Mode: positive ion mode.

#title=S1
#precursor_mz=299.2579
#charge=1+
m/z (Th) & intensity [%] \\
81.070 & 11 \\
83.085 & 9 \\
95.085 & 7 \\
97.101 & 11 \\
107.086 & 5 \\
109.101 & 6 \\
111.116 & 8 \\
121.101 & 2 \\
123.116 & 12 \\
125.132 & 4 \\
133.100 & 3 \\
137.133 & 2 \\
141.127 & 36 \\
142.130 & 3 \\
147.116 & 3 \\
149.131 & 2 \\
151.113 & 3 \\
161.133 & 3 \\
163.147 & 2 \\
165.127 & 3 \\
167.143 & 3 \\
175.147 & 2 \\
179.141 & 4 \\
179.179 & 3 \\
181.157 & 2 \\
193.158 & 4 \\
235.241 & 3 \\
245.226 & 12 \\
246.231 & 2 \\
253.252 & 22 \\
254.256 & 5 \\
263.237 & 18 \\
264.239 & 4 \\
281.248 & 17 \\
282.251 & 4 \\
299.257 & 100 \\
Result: The ion is C18H35O3+. Likely class: Fatty Acyls. Observed at 397 s.

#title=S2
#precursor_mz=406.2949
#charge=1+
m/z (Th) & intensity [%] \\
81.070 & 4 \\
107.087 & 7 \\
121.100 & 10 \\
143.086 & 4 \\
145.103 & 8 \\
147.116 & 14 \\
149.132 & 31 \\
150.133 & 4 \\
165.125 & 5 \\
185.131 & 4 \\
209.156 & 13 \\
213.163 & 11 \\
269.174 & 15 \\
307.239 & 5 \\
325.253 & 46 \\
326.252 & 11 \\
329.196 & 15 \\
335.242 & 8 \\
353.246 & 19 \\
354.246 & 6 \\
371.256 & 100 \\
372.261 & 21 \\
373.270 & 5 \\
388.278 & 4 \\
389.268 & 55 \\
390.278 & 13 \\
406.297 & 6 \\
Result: Fragments: 389.268 C24H37O4+, 371.256 C24H35O3+, 353.246 C24H33O2+, 325.253 C23H33O+, 269.174 C15H25O4+, 149.132 C11H17+. Likely formula C24H36O4 ([M+NH4]+, ion C24H40NO4+). Likely class: Steroids and steroid derivatives. Observed at 308 s.
Possible structures for C24H36O4 [M+NH4]+ (probability): 3,12-Diketocholanic acid, CC(CCC(=O)O)C1CCC2C3CCC4CC(=O)CCC4(C)C3CC(=O)C12C: 0.40 | 3,7-Diketocholanic acid, CC(CCC(=O)O)C1CCC2C3C(=O)CC4CC(=O)CCC4(C)C3CCC12C: 0.03 | none of these: 0.57

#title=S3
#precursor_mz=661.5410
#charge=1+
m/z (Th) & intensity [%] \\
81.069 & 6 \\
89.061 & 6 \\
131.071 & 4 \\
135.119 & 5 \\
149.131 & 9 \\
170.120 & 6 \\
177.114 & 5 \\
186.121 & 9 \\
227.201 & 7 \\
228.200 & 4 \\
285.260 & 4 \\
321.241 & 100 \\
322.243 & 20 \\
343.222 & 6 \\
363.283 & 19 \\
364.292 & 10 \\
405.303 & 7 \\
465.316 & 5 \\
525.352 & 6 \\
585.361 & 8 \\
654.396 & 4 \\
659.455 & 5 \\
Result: The ion is C41H73O6+. Observed at 399 s.

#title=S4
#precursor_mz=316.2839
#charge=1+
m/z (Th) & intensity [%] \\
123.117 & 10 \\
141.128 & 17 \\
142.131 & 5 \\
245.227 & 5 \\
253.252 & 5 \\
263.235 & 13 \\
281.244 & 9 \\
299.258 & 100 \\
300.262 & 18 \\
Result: Likely formula C18H34O3 ([M+NH4]+, ion C18H38NO3+). Likely class: Fatty Acyls. Observed at 396 s.
Possible structures for C18H34O3 [M+NH4]+ (probability): 10-Oxooctadecanoic acid, CCCCCCCCC(=O)CCCCCCCCC(=O)O: 0.28 | FA 18:1+1O, CCCCCCCCC1OC1CCCCCCCC(=O)O: 0.05 | none of these: 0.67

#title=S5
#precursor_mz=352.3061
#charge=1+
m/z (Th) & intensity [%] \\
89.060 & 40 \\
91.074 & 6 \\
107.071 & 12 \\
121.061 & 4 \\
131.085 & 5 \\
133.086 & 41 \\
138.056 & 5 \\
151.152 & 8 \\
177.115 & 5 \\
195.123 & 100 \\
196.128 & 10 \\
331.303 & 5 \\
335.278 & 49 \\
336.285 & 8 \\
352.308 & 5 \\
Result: Likely formula C18H38O5 ([M+NH4]+, ion C18H42NO5+). Likely class: Organooxygen compounds. Observed at 350 s.
Possible structures for C18H38O5 [M+NH4]+ (probability): 2-[2-[2-(2-decoxyethoxy)ethoxy]ethoxy]ethanol, CCCCCCCCCCOCCOCCOCCOCCO: 0.49 | 2-[2-[2-[2-(2-methylnonoxy)ethoxy]ethoxy]ethoxy]ethanol, CCCCCCCC(C)COCCOCCOCCOCCO: 0.06 | 2-[2-[2-[2-(8-methylnonoxy)ethoxy]ethoxy]ethoxy]ethanol, CC(C)CCCCCCCOCCOCCOCCOCCO: 0.06 | 2-[2-[2-[2-(2-propylheptoxy)ethoxy]ethoxy]ethoxy]ethanol, CCCCCC(CCC)COCCOCCOCCOCCO: 0.04 | none of these: 0.35

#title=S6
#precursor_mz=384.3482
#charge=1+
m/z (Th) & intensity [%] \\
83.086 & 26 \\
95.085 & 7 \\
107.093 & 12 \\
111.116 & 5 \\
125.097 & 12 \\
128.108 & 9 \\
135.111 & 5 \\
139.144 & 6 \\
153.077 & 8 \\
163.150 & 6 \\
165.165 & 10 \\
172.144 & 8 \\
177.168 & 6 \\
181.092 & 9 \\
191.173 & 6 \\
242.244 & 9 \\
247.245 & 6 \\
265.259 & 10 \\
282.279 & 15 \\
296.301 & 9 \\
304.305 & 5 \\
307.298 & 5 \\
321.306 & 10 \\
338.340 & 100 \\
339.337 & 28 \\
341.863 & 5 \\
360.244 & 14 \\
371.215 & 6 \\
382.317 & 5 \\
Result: The ion is C23H46NO3+. Observed at 461 s.

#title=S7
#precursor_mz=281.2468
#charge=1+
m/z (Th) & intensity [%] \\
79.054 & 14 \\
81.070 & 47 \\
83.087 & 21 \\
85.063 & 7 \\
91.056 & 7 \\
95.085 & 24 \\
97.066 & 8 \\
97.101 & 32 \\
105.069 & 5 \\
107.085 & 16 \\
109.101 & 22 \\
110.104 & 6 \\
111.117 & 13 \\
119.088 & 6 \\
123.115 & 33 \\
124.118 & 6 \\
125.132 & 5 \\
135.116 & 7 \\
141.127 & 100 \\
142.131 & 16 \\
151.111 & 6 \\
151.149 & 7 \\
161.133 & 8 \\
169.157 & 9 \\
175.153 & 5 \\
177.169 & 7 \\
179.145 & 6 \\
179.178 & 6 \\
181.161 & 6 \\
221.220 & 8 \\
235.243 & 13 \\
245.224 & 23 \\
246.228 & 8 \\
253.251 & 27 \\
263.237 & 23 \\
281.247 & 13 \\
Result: The ion is C18H33O2+. Observed at 398 s.

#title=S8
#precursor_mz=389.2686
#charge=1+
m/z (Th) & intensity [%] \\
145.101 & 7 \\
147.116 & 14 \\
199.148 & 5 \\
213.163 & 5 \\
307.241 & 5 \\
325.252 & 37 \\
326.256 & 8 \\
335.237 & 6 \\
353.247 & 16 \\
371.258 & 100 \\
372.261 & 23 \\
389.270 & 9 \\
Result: Assigned ions: 371.258 C24H35O3+, 353.247 C24H33O2+, 325.252 C23H33O+. The ion is C24H37O4+. Likely class: Steroids and steroid derivatives. Observed at 306 s.

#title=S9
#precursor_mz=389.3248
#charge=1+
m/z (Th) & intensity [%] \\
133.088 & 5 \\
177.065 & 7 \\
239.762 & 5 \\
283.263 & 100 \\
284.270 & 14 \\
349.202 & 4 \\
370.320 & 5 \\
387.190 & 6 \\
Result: Likely formula C22H44O5 ([M+H]+, ion C22H45O5+). Likely class: Fatty Acyls. Observed at 458 s.
Possible structures for C22H44O5 [M+H]+ (probability): 2-[2-(2-hydroxyethoxy)ethoxy]ethyl hexadecanoate, CCCCCCCCCCCCCCCC(=O)OCCOCCOCCO: 0.48 | none of these: 0.52

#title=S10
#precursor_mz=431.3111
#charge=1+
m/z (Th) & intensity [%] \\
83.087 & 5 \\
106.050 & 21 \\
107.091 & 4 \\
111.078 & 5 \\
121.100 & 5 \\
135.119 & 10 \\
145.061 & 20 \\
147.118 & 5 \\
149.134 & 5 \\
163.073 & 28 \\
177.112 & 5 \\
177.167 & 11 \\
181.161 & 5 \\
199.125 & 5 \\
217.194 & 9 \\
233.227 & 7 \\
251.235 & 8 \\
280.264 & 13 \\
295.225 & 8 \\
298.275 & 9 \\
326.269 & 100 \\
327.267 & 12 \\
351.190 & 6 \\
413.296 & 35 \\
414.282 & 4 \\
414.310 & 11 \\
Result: Main product ions: 326.269 C19H36NO3+, 145.061 C5H9N2O3+, 106.050 C3H8NO3+. Likely formula C22H42N2O6 ([M+H]+, ion C22H43N2O6+). Likely class: Carboxylic acids and derivatives. Observed at 350 s.
Possible structures for C22H42N2O6 [M+H]+ (probability): N-3-hydroxy-13-methyl-hexadecanoyl glycyl-serine, CC(C)CCCCCCCCCCCC(O)CC(=O)NCC(=O)NC(CO)C(=O)O: 0.46 | CCCCCCCCCCCCCCC(O)CC(=O)NCC(=O)NC(CO)C(=O)O (in silico): 0.04 | none of these: 0.50

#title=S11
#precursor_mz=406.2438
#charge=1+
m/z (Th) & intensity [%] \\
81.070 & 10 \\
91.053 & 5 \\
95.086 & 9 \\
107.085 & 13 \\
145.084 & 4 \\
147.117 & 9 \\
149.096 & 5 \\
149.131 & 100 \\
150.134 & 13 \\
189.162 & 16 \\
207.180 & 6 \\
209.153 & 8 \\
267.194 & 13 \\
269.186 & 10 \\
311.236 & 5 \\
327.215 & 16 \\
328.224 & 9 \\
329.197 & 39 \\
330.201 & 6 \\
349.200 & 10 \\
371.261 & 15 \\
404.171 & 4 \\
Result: Assigned ions: 329.197 C17H29O6+, 149.131 C11H17+. Likely formula C19H32O8 ([M+NH4]+, ion C19H36NO8+). Likely class: Carboxylic acids and derivatives. Observed at 312 s.

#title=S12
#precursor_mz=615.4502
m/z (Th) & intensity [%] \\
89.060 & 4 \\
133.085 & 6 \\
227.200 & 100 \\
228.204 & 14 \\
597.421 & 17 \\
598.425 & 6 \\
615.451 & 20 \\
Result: No annotation. Observed at 374 s.

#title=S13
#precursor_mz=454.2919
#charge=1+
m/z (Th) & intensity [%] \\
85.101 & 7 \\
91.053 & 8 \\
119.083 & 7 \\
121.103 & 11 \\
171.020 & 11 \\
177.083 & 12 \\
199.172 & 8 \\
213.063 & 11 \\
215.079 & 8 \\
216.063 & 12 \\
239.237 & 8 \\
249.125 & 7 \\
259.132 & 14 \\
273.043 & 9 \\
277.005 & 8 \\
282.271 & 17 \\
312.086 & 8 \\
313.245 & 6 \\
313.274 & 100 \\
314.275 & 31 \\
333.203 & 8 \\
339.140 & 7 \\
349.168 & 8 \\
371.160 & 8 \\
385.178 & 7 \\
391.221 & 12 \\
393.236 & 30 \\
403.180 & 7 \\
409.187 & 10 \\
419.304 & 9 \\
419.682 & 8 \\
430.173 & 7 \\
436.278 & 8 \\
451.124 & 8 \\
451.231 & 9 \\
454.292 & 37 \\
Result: Main product ions: 313.274 C19H37O3+, 239.237 C16H31O+, 216.063 C5H15NO6P+, 171.020 C7H8O3P+. LPE 16:0, C21H44NO7P, [M+H]+; lysophosphatidylethanolamine by its class-specific fragments. Observed at 346 s.

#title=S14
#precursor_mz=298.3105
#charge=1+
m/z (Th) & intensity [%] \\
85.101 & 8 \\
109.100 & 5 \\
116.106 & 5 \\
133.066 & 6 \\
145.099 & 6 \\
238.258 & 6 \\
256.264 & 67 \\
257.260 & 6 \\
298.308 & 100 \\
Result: Fragments: 256.264 C16H34NO+, 109.100 C8H13+, 85.101 C6H13+. The ion is C19H40NO+. Observed at 475 s.
Possible structures for C19H39NO [M+H]+ (probability): Palmitoylisopropylamide, CCCCCCCCCCCCCCCC(=O)NC(C)C: 0.27 | Hexadecanoic acid propylamide, CCCCCCCCCCCCCCCC(=O)NCCC: 0.09 | none of these: 0.64

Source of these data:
Species: Homo sapiens
MS platform: maXis impact HD
Material: stool (fecal swab)
Method: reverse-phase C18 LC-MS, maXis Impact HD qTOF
Extract: 90% ethanol-water
Dataset: American Gut Phase 1 - Metabolomics
Keywords: human, stool, fecal, metabolome
Accession: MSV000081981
